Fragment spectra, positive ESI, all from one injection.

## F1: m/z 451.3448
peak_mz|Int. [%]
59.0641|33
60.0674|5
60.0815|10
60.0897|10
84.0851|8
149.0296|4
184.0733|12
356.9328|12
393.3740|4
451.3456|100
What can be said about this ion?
Not annotated. Retention 3.9 min.

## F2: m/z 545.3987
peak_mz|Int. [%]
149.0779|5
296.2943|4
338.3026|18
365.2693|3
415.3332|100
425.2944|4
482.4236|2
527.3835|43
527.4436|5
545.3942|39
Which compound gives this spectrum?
Likely formula C29H56N2O5S ([M+H]+, ion C29H57N2O5S+). Class: Fatty Acyls. Retention 4.0 min.
Ranked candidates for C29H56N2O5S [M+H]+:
- CCCCCCCCCCCCCCCCCC(=O)SCCNC(=O)CCNC(=O)C(O)C(C)(C)CO (in silico): 17%
- something else: 83%
Peak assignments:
- 415.3332 C26H43N2O2+
- 545.3942 C29H57N2O5S+ precursor

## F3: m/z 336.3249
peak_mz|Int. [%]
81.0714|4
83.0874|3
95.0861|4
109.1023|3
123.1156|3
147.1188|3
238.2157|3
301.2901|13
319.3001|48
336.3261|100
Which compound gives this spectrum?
The ion is C22H42NO+. Retention 3.8 min.
Peak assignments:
- 95.0861 C7H11+
- 109.1023 C8H13+
- 238.2157 C15H28NO+
- 301.2901 C22H37+
- 319.3001 C22H39O+
- 336.3261 C22H42NO+ precursor

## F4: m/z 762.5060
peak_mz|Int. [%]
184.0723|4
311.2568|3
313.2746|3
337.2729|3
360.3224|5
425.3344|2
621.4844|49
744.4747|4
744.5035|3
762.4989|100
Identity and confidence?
The ion is best explained as C43H73NO8P+. Retention 4.4 min.
Peak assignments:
- 311.2568 C19H35O3+
- 313.2746 C19H37O3+
- 337.2729 C21H37O3+
- 762.4989 C43H73NO8P+ precursor

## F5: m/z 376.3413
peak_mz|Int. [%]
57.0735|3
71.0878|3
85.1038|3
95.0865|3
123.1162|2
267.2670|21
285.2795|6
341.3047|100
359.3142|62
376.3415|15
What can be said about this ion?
Likely formula C21H42O4 ([M+NH4]+, ion C21H46NO4+). Class: Glycerolipids. Retention 3.7 min.
Peak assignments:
- 267.2670 C18H35O+
- 285.2795 C18H37O2+
- 341.3047 C21H41O3+
- 359.3142 C21H43O4+
- 376.3415 C21H46NO4+ precursor

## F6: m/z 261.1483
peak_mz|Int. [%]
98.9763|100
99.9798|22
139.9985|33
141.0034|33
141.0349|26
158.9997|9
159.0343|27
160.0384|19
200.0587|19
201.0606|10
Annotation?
Unassigned. Retention 3.3 min.

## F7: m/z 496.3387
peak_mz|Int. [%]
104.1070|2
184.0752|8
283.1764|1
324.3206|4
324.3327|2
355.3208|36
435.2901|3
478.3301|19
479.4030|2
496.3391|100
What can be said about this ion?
The ion is C24H51NO7P+. Class: Glycerophospholipids. Retention 2.9 min.
Peak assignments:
- 104.1070 C5H14NO+
- 355.3208 C22H43O3+
- 435.2901 C22H44O6P+
- 478.3301 C24H49NO6P+
- 496.3391 C24H51NO7P+ precursor

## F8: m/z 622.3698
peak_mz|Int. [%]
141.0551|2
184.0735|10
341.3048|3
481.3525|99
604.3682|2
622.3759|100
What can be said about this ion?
The ion is C30H57NO10P+. Class: Glycerophospholipids. Retention 2.8 min.
Peak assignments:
- 481.3525 C28H49O6+
- 622.3759 C30H57NO10P+ precursor

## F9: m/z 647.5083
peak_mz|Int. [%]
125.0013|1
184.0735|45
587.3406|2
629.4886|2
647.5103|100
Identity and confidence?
sphingomyelin; SM 30:1;O2; C35H71N2O6P; [M+H]+. Sum composition; the individual chains are not resolved. Retention 4.4 min.

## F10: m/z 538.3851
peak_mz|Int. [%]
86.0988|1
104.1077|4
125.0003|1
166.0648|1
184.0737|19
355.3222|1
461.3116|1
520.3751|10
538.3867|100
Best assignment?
Level 3: LPC 19:0 | C27H56NO7P | [M+H]+. Retention 2.8 min.
Peak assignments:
- 104.1077 C5H14NO+
- 125.0003 C2H6O4P+
- 355.3222 C22H43O3+
- 520.3751 C27H55NO6P+
- 538.3867 C27H57NO7P+ precursor

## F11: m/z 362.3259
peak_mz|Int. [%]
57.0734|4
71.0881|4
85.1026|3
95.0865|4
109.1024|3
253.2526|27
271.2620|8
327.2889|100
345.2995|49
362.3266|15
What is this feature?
The ion is C20H44NO4+. Class: Glycerolipids. Retention 3.2 min.
Peak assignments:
- 95.0865 C7H11+
- 253.2526 C17H33O+
- 271.2620 C17H35O2+
- 327.2889 C20H39O3+
- 345.2995 C20H41O4+
- 362.3266 C20H44NO4+ precursor

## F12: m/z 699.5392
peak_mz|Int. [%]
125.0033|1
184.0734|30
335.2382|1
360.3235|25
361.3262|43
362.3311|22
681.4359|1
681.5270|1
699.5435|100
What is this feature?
sphingomyelin; SM 34:3;O2; C39H75N2O6P; [M+H]+. Sum composition; the individual chains are not resolved. Retention 4.5 min.

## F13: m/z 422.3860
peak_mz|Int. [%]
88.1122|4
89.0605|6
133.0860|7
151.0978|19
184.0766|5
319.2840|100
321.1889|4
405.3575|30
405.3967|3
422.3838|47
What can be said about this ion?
Likely formula C23H48O5 ([M+NH4]+, ion C23H52NO5+). Retention 2.8 min.
Peak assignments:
- 319.2840 C18H39O4+
- 405.3575 C23H49O5+
- 422.3838 C23H52NO5+ precursor

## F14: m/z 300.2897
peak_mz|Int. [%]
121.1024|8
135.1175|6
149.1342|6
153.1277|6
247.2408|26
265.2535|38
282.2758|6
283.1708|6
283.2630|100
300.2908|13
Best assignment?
The ion is C18H38NO2+. Retention 3.1 min.
Peak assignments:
- 135.1175 C10H15+
- 153.1277 C10H17O+
- 265.2535 C18H33O+
- 283.2630 C18H35O2+
- 300.2908 C18H38NO2+ precursor

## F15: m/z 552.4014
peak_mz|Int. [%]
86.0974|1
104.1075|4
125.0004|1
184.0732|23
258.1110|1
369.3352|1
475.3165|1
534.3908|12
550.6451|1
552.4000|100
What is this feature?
Lipid: LPC 20:0 (C28H58NO7P, [M+H]+). Branching and the place of the chain on the backbone are not determined. Retention 3.4 min.
Peak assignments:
- 104.1075 C5H14NO+
- 125.0004 C2H6O4P+
- 369.3352 C23H45O3+
- 534.3908 C28H57NO6P+
- 552.4000 C28H59NO7P+ precursor

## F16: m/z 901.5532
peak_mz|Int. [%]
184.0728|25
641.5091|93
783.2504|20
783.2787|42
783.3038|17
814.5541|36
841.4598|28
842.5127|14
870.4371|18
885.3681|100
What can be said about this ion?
Unassigned. Retention 4.1 min.

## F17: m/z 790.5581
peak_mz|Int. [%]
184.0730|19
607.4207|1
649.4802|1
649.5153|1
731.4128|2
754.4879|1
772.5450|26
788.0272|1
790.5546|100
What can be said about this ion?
Unknown. Retention 3.4 min.

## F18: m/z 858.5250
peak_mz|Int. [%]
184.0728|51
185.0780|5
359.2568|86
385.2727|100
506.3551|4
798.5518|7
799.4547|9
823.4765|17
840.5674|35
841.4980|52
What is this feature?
The ion is C48H77NO10P+. Retention 4.1 min.
Peak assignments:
- 359.2568 C23H35O3+
- 799.4547 C45H68O10P+
- 841.4980 C48H74O10P+

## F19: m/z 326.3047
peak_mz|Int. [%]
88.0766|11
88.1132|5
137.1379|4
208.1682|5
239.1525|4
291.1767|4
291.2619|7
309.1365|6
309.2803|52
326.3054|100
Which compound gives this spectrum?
The ion is C20H40NO2+. Retention 3.1 min.
Ranked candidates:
- 20-aminoicos-9-enoic acid, NCCCCCCCCCCC=CCCCCCCCC(=O)O as [M+H]+: 20%
- 3-pentadecylidenepentane-2,4-dione, CCCCCCCCCCCCCCC=C(C(C)=O)C(C)=O as [M+NH4]+: 5%
- something else: 75%
Peak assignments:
- 88.0766 C4H10NO+
- 88.1132 C5H14N+
- 309.2803 C20H37O2+
- 326.3054 C20H40NO2+ precursor

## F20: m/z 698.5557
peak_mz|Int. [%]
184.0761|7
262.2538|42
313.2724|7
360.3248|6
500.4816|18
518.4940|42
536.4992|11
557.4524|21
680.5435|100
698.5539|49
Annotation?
Likely formula C40H75NO8 ([M+H]+, ion C40H76NO8+). Retention 4.3 min.
Peak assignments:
- 262.2538 C18H32N+
- 313.2724 C19H37O3+
- 360.3248 C24H42NO+
- 500.4816 C34H62NO+
- 518.4940 C34H64NO2+
- 536.4992 C38H64O+•
- 680.5435 C40H74NO7+
- 698.5539 C40H76NO8+ precursor

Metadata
Organism or sample type: Mus musculus
Sample metadata: genotype: db/m; health: control; enos background: +/+; material: kidney
Title: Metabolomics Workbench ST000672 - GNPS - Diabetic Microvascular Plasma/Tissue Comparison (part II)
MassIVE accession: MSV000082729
